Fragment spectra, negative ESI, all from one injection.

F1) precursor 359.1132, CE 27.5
strong (>30%): 93.0345 [C6H5O-] 101.0243 [C4H5O3-] 179.0347 [C9H7O4-] 359.1131 [C19H19O7- precursor]
medium (5-30%): 59.0137 [C2H3O2-] 68.9981 [C3HO2-] 119.0501 [C8H7O-] 135.0451 [C8H7O2-] 137.0606 [C8H9O2-] 161.0242 [C9H5O3-] 163.0399 [C9H7O3-] 177.0555 [C10H9O3-] 189.0192 195.0660 [C10H11O4-] 207.0297 [C10H7O5-] 221.0451 [C11H9O5-] 239.0561 [C11H11O6-] 257.0815
Interpretation: Composition C19H19O7-; not identified further. Confidence 0.91.

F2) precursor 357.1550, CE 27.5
strong (>30%): 173.0452 [C7H9O5-]
medium (5-30%): 93.0344 [C6H5O-] 183.1024 [C10H15O3-] 357.1547 [C17H25O8- precursor]
weak (<5%): 67.0188 [C4H3O-] 71.0138 111.0452 [C6H7O2-] 137.0240 155.0349 174.0490
Interpretation: Likely formula C17H26O8 ([M-H]-, ion C17H25O8-). Confidence 0.96.

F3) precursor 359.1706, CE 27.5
strong (>30%): 185.1179 [C10H17O3-]
medium (5-30%): 186.1215 359.1706 [C17H27O8- precursor]
weak (<5%): 93.0345 111.0451 139.1130 155.0348 173.0453 [C7H9O5-]
Interpretation: Likely formula C17H28O8 ([M-H]-, ion C17H27O8-). Likely class: Organooxygen compounds. Confidence 0.91.

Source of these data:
Study organism: Osmanthus fragrans
Acquired on: Q Exactive
Dataset: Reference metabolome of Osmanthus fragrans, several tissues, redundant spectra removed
